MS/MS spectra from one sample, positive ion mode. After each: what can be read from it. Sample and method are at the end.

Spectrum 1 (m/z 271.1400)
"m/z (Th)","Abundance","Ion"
"60.0563","10",""
"70.0655","37","C4H8N+"
"84.0810","32","C5H10N+"
"122.0713","46","C6H8N3+"
"130.0975","18","C5H12N3O+"
"152.0708","13","C8H10NO2+"
"166.0864","68","C9H12NO2+"
"253.1546","14",""
"254.1144","24","C11H16N3O4+ (loss of NH3)"
"271.1388","100","precursor"
Assignment: Composition C11H19N4O4+; not identified further. Class: Carboxylic acids and derivatives. tR 24 s.

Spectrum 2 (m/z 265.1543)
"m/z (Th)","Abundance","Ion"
"55.0548","14","C4H7+"
"83.0493","5","C5H7O+"
"84.0809","16","C5H10N+"
"101.0598","22","C5H9O2+"
"122.0713","18",""
"135.0918","7","C8H11N2+"
"144.0474","8",""
"165.1023","30","C9H13N2O+"
"235.1445","10","C13H19N2O2+ (loss of CH2O)"
"265.1547","100","precursor"
Assignment: Composition C14H21N2O3+; not identified further. Another ion of the same compound would help confirm this. tR 25 s.

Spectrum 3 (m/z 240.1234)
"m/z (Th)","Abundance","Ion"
"55.0548","14","C4H7+"
"72.0811","12","C4H10N+"
"84.0810","20","C5H10N+"
"101.0598","33","C5H9O2+"
"122.0598","15","C7H8NO+"
"139.0865","10",""
"140.0341","10","C6H6NO3+"
"140.0706","38","C7H10NO2+"
"222.1121","11","C12H16NO3+ (loss of H2O)"
"240.1222","100","precursor"
Assignment: C12H18NO4+; most likely C12H17NO4 as [M+H]+. No structure assigned. tR 25 s.

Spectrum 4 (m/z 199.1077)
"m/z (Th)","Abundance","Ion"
"72.0811","100","C4H10N+"
"74.0967","28","C4H12N+"
"81.0336","67","C5H5O+"
"84.0810","17","C5H10N+"
"100.0758","14","C5H10NO+ (loss of C4H5NO2)"
"128.1069","45","C7H14NO+ (loss of C2HNO2)"
"153.1021","20","C8H13N2O+ (loss of CH2O2)"
"171.1130","14","C8H15N2O2+ (loss of CO)"
"181.0968","19","C9H13N2O2+ (loss of H2O)"
"199.1082","78","precursor"
Assignment: Composition C9H15N2O3+; not identified further. tR 26 s.

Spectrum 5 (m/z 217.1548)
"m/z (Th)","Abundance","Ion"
"70.0655","29","C4H8N+"
"72.0811","100","C4H10N+"
"84.0809","47","C5H10N+"
"100.0757","22","C5H10NO+"
"112.0758","21","C6H10NO+"
"128.1073","18","C7H14NO+ (loss of C3H7NO2)"
"129.1024","23","C6H13N2O+ (loss of C4H8O2)"
"142.1229","53","C8H16NO+ (loss of C2H5NO2)"
"172.0427","21",""
"217.1557","37","precursor"
Assignment: C10H21N2O3+; most likely C10H20N2O3 as [M+H]+. No structure assigned. Class: Carboxylic acids and derivatives. tR 28 s.

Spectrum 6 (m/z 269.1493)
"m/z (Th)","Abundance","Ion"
"55.0548","7","C4H7+"
"69.0451","15","C3H5N2+"
"84.0810","12","C5H10N+"
"101.0599","14","C5H9O2+"
"136.0618","12",""
"139.0867","5","C7H11N2O+"
"152.0707","18","C8H10NO2+"
"169.0973","22","C8H13N2O2+"
"211.1077","9","C10H15N2O3+ (loss of C3H6O)"
"269.1499","100","precursor"
Assignment: Composition C13H21N2O4+; not identified further. Another ion of the same compound would help confirm this. tR 28 s.

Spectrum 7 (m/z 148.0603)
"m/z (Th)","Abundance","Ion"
"84.0446","100","C4H6NO+ (loss of CH2O2 + H2O)"
"84.0809","35",""
"89.9399","14",""
"102.0550","29","C4H8NO2+ (loss of CH2O2)"
"103.0541","13",""
"107.9506","16",""
"125.9611","17",""
"130.0499","25","C5H8NO3+ (loss of H2O)"
"130.0864","13",""
"130.9665","21",""
Assignment: glutamic acid, NC(CCC(=O)O)C(=O)O; C5H9NO4, [M+H]+. No standard was run. Class: Carboxylic acids and derivatives. tR 28 s.
Chance of each structure for C5H9NO4 [M+H]+: glutamic acid, NC(CCC(=O)O)C(=O)O (92%); not listed (8%)

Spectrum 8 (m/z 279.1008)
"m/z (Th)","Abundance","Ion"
"56.0500","28","C3H6N+"
"70.0655","15",""
"84.0446","47","C4H6NO+"
"84.0810","19",""
"104.0529","84","C4H10NS+"
"130.0500","21","C5H8NO3+ (piece *C(=O)CCC(N)C(=O)O)"
"133.0318","76","C5H9O2S+ (piece *C(CCSC)C(=O)O)"
"150.0584","100","C5H12NO2S+ (piece *NC(CCSC)C(=O)O)"
"261.0871","11",""
"279.0985","15","precursor"
Assignment: C10H18N2O5S, seen as [M+H]+. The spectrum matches gamma-Glutamylmethionine, C(=O)(O)C(CCSC)NC(=O)CCC(N)C(=O)O (MSI level 2). Belongs to Organic acids and derivatives > Carboxylic acids and derivatives. tR 29 s.

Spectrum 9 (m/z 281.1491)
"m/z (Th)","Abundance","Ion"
"55.0548","9","C4H7+"
"84.0810","29","C5H10N+"
"101.0598","16","C5H9O2+"
"123.0793","6",""
"135.0918","5","C8H11N2+"
"163.0865","11","C9H11N2O+"
"176.0707","7","C10H10NO2+"
"181.0968","16","C9H13N2O2+"
"263.1390","8","C14H19N2O3+ (loss of H2O)"
"281.1499","100","precursor"
Assignment: C14H21N2O4+; most likely C14H20N2O4 as [M+H]+. No structure assigned. tR 30 s.
Chance of each structure for C14H20N2O4 [M+H]+: 2-(5-aminopentanoylamino)-3-(4-hydroxyphenyl)propanoic acid, NCCCCC(=O)NC(Cc1ccc(O)cc1)C(=O)O (31%); Val-Tyr, CC(C)C(N)C(=O)NC(Cc1ccc(O)cc1)C(=O)O (8%); not listed (61%)

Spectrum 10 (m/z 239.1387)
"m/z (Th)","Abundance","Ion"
"55.0548","12","C4H7+"
"58.0656","8","C3H8N+"
"84.0811","10","C5H10N+"
"101.0598","21","C5H9O2+"
"102.0913","15","C5H12NO+"
"120.0812","12","C8H10N+"
"122.0602","9","C7H8NO+"
"123.0918","22","C7H11N2+"
"140.0708","11","C7H10NO2+ (loss of C5H9NO)"
"239.1389","100","precursor"
Assignment: Composition C12H19N2O3+; not identified further. tR 30 s.

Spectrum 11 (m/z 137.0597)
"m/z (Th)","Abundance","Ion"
"79.0545","18","C6H7+ (loss of C2H2O2)"
"81.0701","100","C6H9+ (loss of C2O2)"
"91.0543","72","C7H7+ (loss of CH2O2)"
"96.0447","11",""
"109.0649","54","C7H9O+ (loss of CO)"
"114.9708","11",""
"119.0493","46","C8H7O+ (loss of H2O)"
"137.0597","44","precursor"
Assignment: Composition C8H9O2+; not identified further. tR 31 s.

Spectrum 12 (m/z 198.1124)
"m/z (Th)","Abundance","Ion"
"70.0655","8","C4H8N+"
"81.0337","100","C5H5O+"
"84.0810","13","C5H10N+"
"89.0422","9",""
"96.0445","10","C5H6NO+"
"97.0481","9",""
"97.0763","11",""
"101.0599","8","C5H9O2+ (loss of C5H7NO)"
"180.1019","7","C10H14NO2+ (loss of H2O)"
"198.1126","13","precursor"
Assignment: C10H16NO3+; most likely C10H15NO3 as [M+H]+. No structure assigned. tR 32 s.
Chance of each structure for C10H15NO3 [M+H]+: 2-(furan-2-ylmethylamino)-3-methylbutanoic acid, CC(C)C(NCc1ccco1)C(=O)O (45%); 5-(furan-2-ylmethylamino)pentanoic acid, O=C(O)CCCCNCc1ccco1 (4%); N-(furan-2-ylmethyl)-5-hydroxypentanamide, O=C(CCCCO)NCc1ccco1 (3%); not listed (48%)

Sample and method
Source: Rattus norvegicus
Acquired on: Q Exactive
Preparation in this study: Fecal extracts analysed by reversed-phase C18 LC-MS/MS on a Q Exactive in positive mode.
Material: feces
Treatment: control diet
Project: ONR Primary - Rat - fecal
Keywords: ONR, Stool, metabolomics, sleep, GNPS
